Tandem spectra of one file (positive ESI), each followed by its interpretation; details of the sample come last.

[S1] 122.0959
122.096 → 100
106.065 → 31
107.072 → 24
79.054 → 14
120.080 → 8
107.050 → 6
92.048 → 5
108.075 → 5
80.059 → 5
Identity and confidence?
Ion C8H12N+, likely [M+H]+ of C8H11N; structure open. tR 729 s.
Ranked candidates for C8H11N [M+H]+: 2,4,6-Trimethylpyridine, Cc1cc(C)nc(C)c1, p=0.38; 2,3,6-trimethylpyridine, Cc1ccc(C)c(C)n1, p=0.04; other, p=0.58
Peak assignments: m/z 122.096 C8H12N+ precursor; m/z 106.065 C7H8N+ (loss of CH4); m/z 92.048 C6H6N+ (loss of C2H6); m/z 79.054 C6H7+ (loss of C2H5N)

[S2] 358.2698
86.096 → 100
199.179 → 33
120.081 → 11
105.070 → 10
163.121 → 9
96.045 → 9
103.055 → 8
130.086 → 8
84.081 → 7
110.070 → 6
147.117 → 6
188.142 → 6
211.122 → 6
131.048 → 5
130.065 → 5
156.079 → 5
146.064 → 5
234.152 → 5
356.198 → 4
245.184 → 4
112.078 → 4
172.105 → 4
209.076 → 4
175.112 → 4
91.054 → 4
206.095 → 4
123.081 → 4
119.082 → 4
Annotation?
Ion C18H36N3O4+, likely [M+H]+ of C18H35N3O4; structure open. tR 218 s.
Peak assignments: m/z 245.184 C12H25N2O3+; m/z 199.179 C11H23N2O+; m/z 188.142 C13H18N+; m/z 175.112 C12H15O+; m/z 163.121 C10H15N2+; m/z 156.079 C11H10N+; m/z 147.117 C11H15+; m/z 131.048 C9H7O+; m/z 130.086 C6H12NO2+; m/z 130.065 C9H8N+; m/z 120.081 C8H10N+; m/z 110.070 C5H8N3+; m/z 105.070 C8H9+; m/z 103.055 C8H7+; m/z 96.045 C5H6NO+; m/z 86.096 C5H12N+; m/z 84.081 C5H10N+

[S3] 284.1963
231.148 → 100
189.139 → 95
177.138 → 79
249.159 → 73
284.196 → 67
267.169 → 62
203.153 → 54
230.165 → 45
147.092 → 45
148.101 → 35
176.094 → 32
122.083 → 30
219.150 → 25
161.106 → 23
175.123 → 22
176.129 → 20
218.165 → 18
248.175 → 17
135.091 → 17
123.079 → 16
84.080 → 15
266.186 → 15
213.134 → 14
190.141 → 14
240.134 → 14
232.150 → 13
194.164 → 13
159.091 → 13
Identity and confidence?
Ion C14H26N3O3+, likely [M+H]+ of C14H25N3O3; structure open. Likely class: Diazines. tR 73 s.
Peak assignments: m/z 284.196 C14H26N3O3+ precursor; m/z 267.169 C14H23N2O3+ (loss of NH3); m/z 266.186 C14H24N3O2+ (loss of H2O); m/z 249.159 C14H21N2O2+ (loss of H2O + NH3); m/z 248.175 C14H22N3O+ (loss of 2 H2O); m/z 240.134 C11H18N3O3+ (loss of C3H8); m/z 231.148 C14H19N2O+ (loss of 2 H2O + NH3); m/z 230.165 C14H20N3+ (loss of 3 H2O); m/z 219.150 C13H19N2O+ (loss of CH7NO2); m/z 218.165 C13H20N3+ (loss of CH6O3); m/z 203.153 C13H19N2+ (loss of CH7NO3); m/z 194.164 C11H20N3+ (loss of C3H6O3); m/z 189.139 C12H17N2+ (loss of C2H9NO3); m/z 177.138 C11H17N2+; m/z 175.123 C11H15N2+; m/z 147.092 C9H11N2+; m/z 135.091 C8H11N2+; m/z 123.079 C8H11O+; m/z 84.080 C5H10N+

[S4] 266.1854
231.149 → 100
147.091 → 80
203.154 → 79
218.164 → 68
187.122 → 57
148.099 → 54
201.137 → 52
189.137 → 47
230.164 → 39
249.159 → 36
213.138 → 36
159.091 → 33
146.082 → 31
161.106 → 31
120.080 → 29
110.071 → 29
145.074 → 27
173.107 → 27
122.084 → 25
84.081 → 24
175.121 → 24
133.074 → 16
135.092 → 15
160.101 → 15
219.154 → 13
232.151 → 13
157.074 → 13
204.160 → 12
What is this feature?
Best ion formula, uncertain: C14H24N3O2+. tR 151 s.
Peak assignments: m/z 249.159 C14H21N2O2+ (loss of NH3); m/z 231.149 C14H19N2O+ (loss of H2O + NH3); m/z 230.164 C14H20N3+ (loss of 2 H2O); m/z 218.164 C13H20N3+ (loss of CH4O2); m/z 213.138 C14H17N2+ (loss of 2 H2O + NH3); m/z 203.154 C13H19N2+ (loss of CH5NO2); m/z 201.137 C13H17N2+ (loss of CH7NO2); m/z 189.137 C12H17N2+ (loss of C2H7NO2); m/z 187.122 C12H15N2+ (loss of C2H9NO2); m/z 175.121 C11H15N2+ (loss of C3H9NO2); m/z 173.107 C11H13N2+ (loss of C3H11NO2); m/z 161.106 C10H13N2+; m/z 147.091 C9H11N2+; m/z 145.074 C9H9N2+; m/z 135.092 C8H11N2+; m/z 133.074 C8H9N2+; m/z 120.080 C8H10N+; m/z 110.071 C5H8N3+; m/z 84.081 C5H10N+

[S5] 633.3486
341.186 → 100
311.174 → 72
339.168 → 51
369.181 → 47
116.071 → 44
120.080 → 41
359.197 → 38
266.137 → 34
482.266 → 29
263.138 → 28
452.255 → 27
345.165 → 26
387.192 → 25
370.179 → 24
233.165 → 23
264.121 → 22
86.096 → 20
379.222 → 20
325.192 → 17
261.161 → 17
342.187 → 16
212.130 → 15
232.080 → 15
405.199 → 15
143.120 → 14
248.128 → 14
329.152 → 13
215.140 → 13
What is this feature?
The ion is C32H49N4O9+. Another ion of the same compound would help confirm this. tR 238 s.
Peak assignments: m/z 387.192 C21H27N2O5+; m/z 370.179 C13H28N3O9+; m/z 369.181 C21H25N2O4+; m/z 311.174 C19H23N2O2+; m/z 266.137 C14H20NO4+; m/z 264.121 C14H18NO4+; m/z 263.138 C14H19N2O3+; m/z 248.128 C14H18NO3+; m/z 233.165 C14H21N2O+; m/z 232.080 C9H14NO6+; m/z 215.140 C10H19N2O3+; m/z 120.080 C8H10N+; m/z 116.071 C5H10NO2+; m/z 86.096 C5H12N+

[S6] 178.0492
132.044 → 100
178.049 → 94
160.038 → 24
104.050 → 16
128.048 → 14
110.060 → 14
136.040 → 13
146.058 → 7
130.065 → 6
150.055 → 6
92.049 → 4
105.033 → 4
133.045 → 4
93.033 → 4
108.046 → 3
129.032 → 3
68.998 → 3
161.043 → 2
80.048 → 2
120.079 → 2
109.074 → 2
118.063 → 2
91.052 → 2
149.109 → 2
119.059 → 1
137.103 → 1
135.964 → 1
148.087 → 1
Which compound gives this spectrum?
Ion C9H8NO3+, likely [M+H]+ of C9H7NO3; structure open. tR 170 s.
Ranked candidates for C9H7NO3 [M+H]+: 4,8-dihydroxy-1H-quinolin-2-one, O=c1cc(O)c2cccc(O)c2[nH]1, p=0.12; 4,6-dihydroxy-1H-quinolin-2-one, O=c1cc(O)c2cc(O)ccc2[nH]1, p=0.05; other, p=0.83
Peak assignments: m/z 178.049 C9H8NO3+ precursor; m/z 160.038 C9H6NO2+ (loss of H2O); m/z 150.055 C8H8NO2+ (loss of CO); m/z 136.040 C7H6NO2+ (loss of C2H2O); m/z 132.044 C8H6NO+ (loss of CH2O2); m/z 105.033 C7H5O+ (loss of C2H3NO2); m/z 104.050 C7H6N+ (loss of C2H2O3); m/z 92.049 C6H6N+ (loss of C3H2O3)

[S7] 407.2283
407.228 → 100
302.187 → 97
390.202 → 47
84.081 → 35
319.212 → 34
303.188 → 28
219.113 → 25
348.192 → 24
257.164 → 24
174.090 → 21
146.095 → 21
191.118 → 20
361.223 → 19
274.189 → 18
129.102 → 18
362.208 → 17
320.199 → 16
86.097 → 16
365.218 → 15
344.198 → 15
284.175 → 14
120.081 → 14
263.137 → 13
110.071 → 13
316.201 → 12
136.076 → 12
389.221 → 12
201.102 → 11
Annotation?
The ion is C20H31N4O5+. Likely class: Carboxylic acids and derivatives. tR 180 s.
Peak assignments: m/z 407.228 C20H31N4O5+ precursor; m/z 390.202 C20H28N3O5+ (loss of NH3); m/z 365.218 C18H29N4O4+ (loss of C2H2O); m/z 362.208 C19H28N3O4+ (loss of CH3NO); m/z 361.223 C19H29N4O3+ (loss of CH2O2); m/z 348.192 C18H26N3O4+ (loss of C2H5NO); m/z 344.198 C19H26N3O3+ (loss of CH5NO2); m/z 319.212 C17H27N4O2+ (loss of C3H4O3); m/z 316.201 C18H26N3O2+ (loss of C2H5NO3); m/z 302.187 C17H24N3O2+; m/z 284.175 C17H22N3O+; m/z 274.189 C16H24N3O+; m/z 257.164 C16H21N2O+; m/z 219.113 C12H15N2O2+; m/z 201.102 C12H13N2O+; m/z 191.118 C11H15N2O+; m/z 174.090 C11H12NO+; m/z 146.095 C10H12N+; m/z 136.076 C8H10NO+; m/z 129.102 C6H13N2O+; m/z 120.081 C8H10N+; m/z 110.071 C5H8N3+; m/z 86.097 C5H12N+; m/z 84.081 C5H10N+

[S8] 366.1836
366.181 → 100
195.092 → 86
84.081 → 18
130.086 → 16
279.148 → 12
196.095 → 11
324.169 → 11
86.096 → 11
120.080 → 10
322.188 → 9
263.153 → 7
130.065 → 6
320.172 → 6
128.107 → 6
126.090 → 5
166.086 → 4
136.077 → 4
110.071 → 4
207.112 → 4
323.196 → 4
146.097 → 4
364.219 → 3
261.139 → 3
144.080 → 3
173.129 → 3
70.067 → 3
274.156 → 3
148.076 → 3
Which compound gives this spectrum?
Ion C21H24N3O3+, likely [M+H]+ of C21H23N3O3; structure open. tR 200 s.
Peak assignments: m/z 366.181 C21H24N3O3+ precursor; m/z 324.169 C19H22N3O2+ (loss of C2H2O); m/z 322.188 C20H24N3O+ (loss of CO2); m/z 320.172 C20H22N3O+ (loss of CH2O2); m/z 279.148 C18H19N2O+ (loss of C3H5NO2); m/z 263.153 C18H19N2+; m/z 261.139 C18H17N2+; m/z 207.112 C11H15N2O2+; m/z 195.092 C13H11N2+; m/z 166.086 C9H12NO2+; m/z 146.097 C10H12N+; m/z 130.086 C6H12NO2+; m/z 130.065 C9H8N+; m/z 128.107 C7H14NO+; m/z 126.090 C7H12NO+; m/z 120.080 C8H10N+; m/z 110.071 C5H8N3+; m/z 86.096 C5H12N+; m/z 84.081 C5H10N+

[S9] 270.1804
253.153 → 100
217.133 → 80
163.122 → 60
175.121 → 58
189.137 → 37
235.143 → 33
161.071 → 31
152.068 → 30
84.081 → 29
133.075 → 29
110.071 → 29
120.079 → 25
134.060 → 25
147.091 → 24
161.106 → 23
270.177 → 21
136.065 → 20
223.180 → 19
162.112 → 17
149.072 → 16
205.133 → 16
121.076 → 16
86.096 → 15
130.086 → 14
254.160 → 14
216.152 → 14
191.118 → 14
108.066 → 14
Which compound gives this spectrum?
Level 4: C13H23N3O3 | [M+H]+. tR 39 s.
Peak assignments: m/z 253.153 C13H21N2O3+ (loss of NH3); m/z 235.143 C13H19N2O2+ (loss of H2O + NH3); m/z 217.133 C13H17N2O+ (loss of 2 H2O + NH3); m/z 205.133 C12H17N2O+ (loss of CH7NO2); m/z 191.118 C11H15N2O+ (loss of C2H9NO2); m/z 189.137 C12H17N2+ (loss of CH7NO3); m/z 175.121 C11H15N2+ (loss of C2H9NO3); m/z 163.122 C10H15N2+; m/z 162.112 C7H16NO3+; m/z 161.106 C10H13N2+; m/z 147.091 C9H11N2+; m/z 134.060 C8H8NO+; m/z 133.075 C8H9N2+; m/z 130.086 C6H12NO2+; m/z 121.076 C7H9N2+; m/z 120.079 C8H10N+; m/z 110.071 C5H8N3+; m/z 108.066 C3H10NO3+; m/z 86.096 C5H12N+; m/z 84.081 C5H10N+

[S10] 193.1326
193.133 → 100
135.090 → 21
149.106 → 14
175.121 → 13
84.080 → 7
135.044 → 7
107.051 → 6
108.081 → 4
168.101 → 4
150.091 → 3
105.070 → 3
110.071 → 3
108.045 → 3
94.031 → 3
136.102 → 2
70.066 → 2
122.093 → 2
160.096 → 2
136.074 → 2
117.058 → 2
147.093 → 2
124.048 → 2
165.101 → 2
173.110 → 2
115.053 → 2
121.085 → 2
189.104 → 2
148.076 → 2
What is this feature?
Best ion formula, uncertain: C11H17N2O+. tR 34 s.
Peak assignments: m/z 193.133 C11H17N2O+ precursor; m/z 175.121 C11H15N2+ (loss of H2O); m/z 165.101 C9H13N2O+ (loss of C2H4); m/z 150.091 C9H12NO+ (loss of C2H5N); m/z 149.106 C9H13N2+ (loss of C2H4O); m/z 148.076 C9H10NO+ (loss of C2H7N); m/z 147.093 C9H11N2+ (loss of C2H6O); m/z 136.074 C8H10NO+ (loss of C3H7N); m/z 135.090 C8H11N2+ (loss of C3H6O); m/z 115.053 C9H7+ (loss of C2H10N2O); m/z 108.081 C7H10N+ (loss of C4H7NO); m/z 108.045 C6H6NO+ (loss of C5H11N); m/z 105.070 C8H9+ (loss of C3H8N2O); m/z 84.080 C5H10N+; m/z 70.066 C4H8N+

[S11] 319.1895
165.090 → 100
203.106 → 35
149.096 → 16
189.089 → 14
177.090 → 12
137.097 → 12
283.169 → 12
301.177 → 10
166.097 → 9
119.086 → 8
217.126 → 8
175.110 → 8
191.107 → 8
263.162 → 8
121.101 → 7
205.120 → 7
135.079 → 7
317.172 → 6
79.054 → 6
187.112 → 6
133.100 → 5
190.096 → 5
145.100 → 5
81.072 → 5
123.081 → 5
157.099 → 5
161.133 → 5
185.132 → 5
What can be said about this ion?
Ion C19H27O4+, likely [M+H]+ of C19H26O4; structure open. tR 318 s.
Peak assignments: m/z 301.177 C19H25O3+ (loss of H2O); m/z 283.169 C19H23O2+ (loss of 2 H2O); m/z 263.162 C16H23O3+ (loss of C3H4O); m/z 205.120 C13H17O2+; m/z 203.106 C13H15O2+; m/z 191.107 C12H15O2+; m/z 189.089 C12H13O2+; m/z 187.112 C13H15O+; m/z 185.132 C14H17+; m/z 177.090 C11H13O2+; m/z 175.110 C12H15O+; m/z 165.090 C10H13O2+; m/z 161.133 C12H17+; m/z 149.096 C10H13O+; m/z 145.100 C11H13+; m/z 137.097 C9H13O+; m/z 135.079 C9H11O+; m/z 133.100 C10H13+; m/z 123.081 C8H11O+; m/z 121.101 C9H13+; m/z 119.086 C9H11+; m/z 79.054 C6H7+

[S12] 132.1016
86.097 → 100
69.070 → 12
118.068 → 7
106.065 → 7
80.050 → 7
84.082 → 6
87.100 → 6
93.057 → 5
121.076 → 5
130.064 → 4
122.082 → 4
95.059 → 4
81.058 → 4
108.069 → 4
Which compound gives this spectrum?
Ion C6H14NO2+, likely [M+H]+ of C6H13NO2; structure open. Likely class: Carboxylic acids and derivatives. tR 24 s.
Ranked candidates for C6H13NO2 [M+H]+: Isoleucine, CCC(C)C(N)C(=O)O, p=0.13; Leucine, CC(C)CC(N)C(=O)O, p=0.10; Norleucine, CCCCC(N)C(=O)O, p=0.04; other, p=0.73
Peak assignments: m/z 86.097 C5H12N+ (loss of CH2O2); m/z 84.082 C5H10N+ (loss of CH4O2); m/z 80.050 C5H6N+ (loss of CH8O2); m/z 69.070 C5H9+ (loss of CH5NO2)

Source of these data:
Source: Mus musculus
Instrument: maXis
Preparation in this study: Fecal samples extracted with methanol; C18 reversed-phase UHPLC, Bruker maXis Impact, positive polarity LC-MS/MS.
Material: feces
Method: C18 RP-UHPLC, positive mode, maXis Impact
Extract: methanol
Project: SEED Mouse Fecal
MassIVE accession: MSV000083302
